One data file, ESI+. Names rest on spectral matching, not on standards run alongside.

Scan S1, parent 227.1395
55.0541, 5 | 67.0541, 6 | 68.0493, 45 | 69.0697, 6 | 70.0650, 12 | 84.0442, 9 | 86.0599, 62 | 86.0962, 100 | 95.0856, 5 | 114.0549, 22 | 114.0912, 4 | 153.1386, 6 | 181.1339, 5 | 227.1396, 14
[M+H]+ of C11H18N2O3. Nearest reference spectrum cyclo(L-Leu-L-4-Hyp), CC(C)CC1NC(=O)C2CC(O)CN2C1=O; the fit is partial, so an isomer is as likely. Elutes at 141 s.
Peaks:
  67.0541 C5H7+
  68.0493 C4H6N+
  69.0697 C5H9+
  70.0650 C4H8N+
  86.0599 C4H8NO+
  86.0962 C5H12N+
  114.0549 C5H8NO2+
  114.0912 C6H12NO+
  153.1386 C9H17N2+ (C2H2O3 lost)
  181.1339 C10H17N2O+ (CH2O2 lost)
  227.1396 C11H19N2O3+ precursor

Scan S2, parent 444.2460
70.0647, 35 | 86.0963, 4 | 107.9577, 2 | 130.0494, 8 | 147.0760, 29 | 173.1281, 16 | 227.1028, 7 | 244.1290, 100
C19H34N5O7+; most likely C19H33N5O7 as [M+H]+. No structure assigned. Elutes at 146 s.
Peaks:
  70.0647 C4H8N+
  130.0494 C5H8NO3+
  147.0760 C5H11N2O3+
  173.1281 C8H17N2O2+
  227.1028 C10H15N2O4+
  244.1290 C10H18N3O4+

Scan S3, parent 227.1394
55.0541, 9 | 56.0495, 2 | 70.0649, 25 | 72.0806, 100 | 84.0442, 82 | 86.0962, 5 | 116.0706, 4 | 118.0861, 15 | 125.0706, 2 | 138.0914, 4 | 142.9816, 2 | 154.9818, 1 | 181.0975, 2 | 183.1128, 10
The ion is C11H19N2O3+. Elutes at 148 s.
Peaks:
  55.0541 C4H7+
  70.0649 C4H8N+
  72.0806 C4H10N+
  84.0442 C4H6NO+
  86.0962 C5H12N+
  116.0706 C5H10NO2+
  118.0861 C5H12NO2+
  138.0914 C8H12NO+ (C3H7NO2 lost)
  183.1128 C9H15N2O2+ (C2H4O lost)

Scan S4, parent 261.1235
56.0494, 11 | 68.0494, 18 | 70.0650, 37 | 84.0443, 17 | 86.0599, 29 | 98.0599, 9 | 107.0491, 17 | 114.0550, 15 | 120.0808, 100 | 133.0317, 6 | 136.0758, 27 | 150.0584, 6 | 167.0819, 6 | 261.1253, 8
The ion is C14H17N2O3+. Elutes at 152 s.
Peaks:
  56.0494 C3H6N+
  68.0494 C4H6N+
  70.0650 C4H8N+
  84.0443 C4H6NO+
  86.0599 C4H8NO+
  98.0599 C5H8NO+
  107.0491 C7H7O+
  114.0550 C5H8NO2+
  120.0808 C8H10N+
  136.0758 C8H10NO+
  167.0819 C8H11N2O2+ (C6H6O lost)
  261.1253 C14H17N2O3+ precursor

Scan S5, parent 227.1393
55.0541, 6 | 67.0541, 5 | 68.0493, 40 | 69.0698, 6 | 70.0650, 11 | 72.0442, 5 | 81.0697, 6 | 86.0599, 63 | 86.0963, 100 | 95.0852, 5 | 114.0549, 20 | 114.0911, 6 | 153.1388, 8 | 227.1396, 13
[M+H]+ of C11H18N2O3. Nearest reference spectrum cyclo(L-Leu-L-4-Hyp), C1(O)CC2C(=O)NC(CC(C)C)C(=O)N2C1; the fit is partial, so an isomer is as likely. Elutes at 160 s.
Peaks:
  67.0541 C5H7+
  68.0493 C4H6N+
  69.0698 C5H9+
  70.0650 C4H8N+
  72.0442 C3H6NO+
  81.0697 C6H9+
  86.0599 C4H8NO+
  86.0963 C5H12N+
  114.0549 C5H8NO2+
  114.0911 C6H12NO+
  153.1388 C9H17N2+ (C2H2O3 lost)
  227.1396 C11H19N2O3+ precursor

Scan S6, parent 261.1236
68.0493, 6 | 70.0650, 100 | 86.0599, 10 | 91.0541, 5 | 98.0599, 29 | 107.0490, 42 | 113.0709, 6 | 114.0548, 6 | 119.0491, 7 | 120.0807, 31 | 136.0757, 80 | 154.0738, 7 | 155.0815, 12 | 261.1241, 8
[M+H]+ of cyclo(tyrosyl-prolyl) (C14H16N2O3); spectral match. O=C1C(Cc2ccc(O)cc2)N=C(O)C2CCCN12. (Organic acids and derivatives / Carboxylic acids and derivatives). Elutes at 166 s.
Peaks:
  70.0650 C4H8N+ pyrrolinium (proline/pyrrolidine immonium)
  98.0599 C5H8NO+
  107.0490 C7H7O+ hydroxybenzyl
  113.0709 C5H9N2O+
  119.0491 C8H7O+
  136.0757 C8H10NO+ tyrosine immonium
  155.0815 C7H11N2O2+
  261.1241 C14H17N2O3+ precursor

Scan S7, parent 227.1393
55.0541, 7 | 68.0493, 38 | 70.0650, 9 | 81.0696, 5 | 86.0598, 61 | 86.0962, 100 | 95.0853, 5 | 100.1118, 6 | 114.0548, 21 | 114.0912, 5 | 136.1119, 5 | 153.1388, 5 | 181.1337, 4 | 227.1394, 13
Formula C11H18N2O3, ion [M+H]+. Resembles cyclo(L-Leu-L-4-Hyp) (CC(C)CC1NC(=O)C2CC(O)CN2C1=O) but not peak for peak; possibly an isomer. Belongs to Carboxylic acids and derivatives. Elutes at 166 s.
Peaks:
  68.0493 C4H6N+
  70.0650 C4H8N+
  81.0696 C6H9+
  86.0598 C4H8NO+
  86.0962 C5H12N+
  114.0548 C5H8NO2+
  114.0912 C6H12NO+
  136.1119 C9H14N+ (C2H5NO3 lost)
  153.1388 C9H17N2+ (C2H2O3 lost)
  181.1337 C10H17N2O+ (CH2O2 lost)
  227.1394 C11H19N2O3+ precursor

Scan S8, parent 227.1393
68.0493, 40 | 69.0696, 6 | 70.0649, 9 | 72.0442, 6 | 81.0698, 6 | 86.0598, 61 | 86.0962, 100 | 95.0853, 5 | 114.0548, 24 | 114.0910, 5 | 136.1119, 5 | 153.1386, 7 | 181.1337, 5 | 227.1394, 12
Level 3: C11H18N2O3 | [M+H]+ | cyclo(L-Leu-L-4-Hyp) or isomer | CC(C)CC1NC(=O)C2CC(O)CN2C1=O. (Organic acids and derivatives > Carboxylic acids and derivatives). Elutes at 171 s.
Peaks:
  68.0493 C4H6N+
  69.0696 C5H9+
  70.0649 C4H8N+
  72.0442 C3H6NO+
  81.0698 C6H9+
  86.0598 C4H8NO+
  86.0962 C5H12N+
  114.0548 C5H8NO2+
  114.0910 C6H12NO+
  136.1119 C9H14N+ (C2H5NO3 lost)
  153.1386 C9H17N2+ (C2H2O3 lost)
  181.1337 C10H17N2O+ (CH2O2 lost)
  227.1394 C11H19N2O3+ precursor

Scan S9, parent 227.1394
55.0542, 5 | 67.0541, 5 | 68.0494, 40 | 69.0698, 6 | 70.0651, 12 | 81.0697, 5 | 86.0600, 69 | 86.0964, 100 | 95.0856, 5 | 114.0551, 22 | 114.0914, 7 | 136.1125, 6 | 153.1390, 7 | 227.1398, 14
Level 3: C11H18N2O3 | [M+H]+ | cyclo(L-Leu-L-4-Hyp) or isomer | CC(C)CC1NC(=O)C2CC(O)CN2C1=O. Elutes at 176 s.
Peaks:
  67.0541 C5H7+
  68.0494 C4H6N+
  69.0698 C5H9+
  70.0651 C4H8N+
  81.0697 C6H9+
  86.0600 C4H8NO+
  86.0964 C5H12N+
  114.0551 C5H8NO2+
  114.0914 C6H12NO+
  136.1125 C9H14N+ (C2H5NO3 lost)
  153.1390 C9H17N2+ (C2H2O3 lost)
  227.1398 C11H19N2O3+ precursor

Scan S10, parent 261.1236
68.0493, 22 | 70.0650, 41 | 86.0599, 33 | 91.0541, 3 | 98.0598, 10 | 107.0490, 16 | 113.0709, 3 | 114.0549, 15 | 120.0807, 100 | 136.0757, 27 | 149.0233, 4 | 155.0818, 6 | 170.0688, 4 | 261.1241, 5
C14H17N2O3+; most likely C14H16N2O3 as [M+H]+. No structure assigned. Elutes at 176 s.
Peaks:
  68.0493 C4H6N+
  70.0650 C4H8N+
  86.0599 C4H8NO+
  98.0598 C5H8NO+
  107.0490 C7H7O+
  114.0549 C5H8NO2+
  120.0807 C8H10N+
  136.0757 C8H10NO+
  149.0233 C8H5O3+
  155.0818 C7H11N2O2+
  261.1241 C14H17N2O3+ precursor
Structure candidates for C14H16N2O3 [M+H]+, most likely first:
  cyclo(Phe-4-Hyp), O=C1C(Cc2ccccc2)N=C(O)C2CC(O)CN12: 30%
  cyclo(tyrosyl-prolyl), O=C1NC(Cc2ccc(O)cc2)C(=O)N2CCCC12: 27%
  cyclo(-L-Phe-D-6-Hyp), O=C1C(Cc2ccccc2)N=C(O)C2(O)CCCN12: 9%
  O=C1NC(Cc2ccccc2)C(=O)N2CCC(O)C12: 3%
  other: 31%

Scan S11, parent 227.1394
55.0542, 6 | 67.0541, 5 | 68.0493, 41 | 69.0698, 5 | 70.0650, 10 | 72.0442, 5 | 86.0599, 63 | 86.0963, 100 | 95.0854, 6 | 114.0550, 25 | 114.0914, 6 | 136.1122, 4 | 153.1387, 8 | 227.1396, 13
C11H18N2O3, [M+H]+: cyclo(L-Leu-L-4-Hyp) or an isomer (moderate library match). CC(C)CC1NC(=O)C2CC(O)CN2C1=O. Class: Carboxylic acids and derivatives. Elutes at 180 s.
Peaks:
  67.0541 C5H7+
  68.0493 C4H6N+
  69.0698 C5H9+
  70.0650 C4H8N+
  72.0442 C3H6NO+
  86.0599 C4H8NO+
  86.0963 C5H12N+
  114.0550 C5H8NO2+
  114.0914 C6H12NO+
  136.1122 C9H14N+ (C2H5NO3 lost)
  153.1387 C9H17N2+ (C2H2O3 lost)
  227.1396 C11H19N2O3+ precursor

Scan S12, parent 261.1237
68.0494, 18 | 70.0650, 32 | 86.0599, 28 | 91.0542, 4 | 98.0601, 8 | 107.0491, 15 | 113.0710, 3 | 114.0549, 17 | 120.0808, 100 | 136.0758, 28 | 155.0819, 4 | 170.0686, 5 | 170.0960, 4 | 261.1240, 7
The ion is C14H17N2O3+. Likely class: Carboxylic acids and derivatives. Elutes at 183 s.
Peaks:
  68.0494 C4H6N+
  70.0650 C4H8N+
  86.0599 C4H8NO+
  98.0601 C5H8NO+
  107.0491 C7H7O+
  114.0549 C5H8NO2+
  120.0808 C8H10N+
  136.0758 C8H10NO+
  261.1240 C14H17N2O3+ precursor

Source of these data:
Sample origin: Escherichia coli
MS platform: Orbitrap ID-X
Study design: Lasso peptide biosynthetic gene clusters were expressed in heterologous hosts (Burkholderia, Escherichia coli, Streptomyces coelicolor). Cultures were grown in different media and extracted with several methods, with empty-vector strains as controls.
This injection: method: Orbitrap ID-X LC-MS/MS; extract: methanol pellet extraction
Data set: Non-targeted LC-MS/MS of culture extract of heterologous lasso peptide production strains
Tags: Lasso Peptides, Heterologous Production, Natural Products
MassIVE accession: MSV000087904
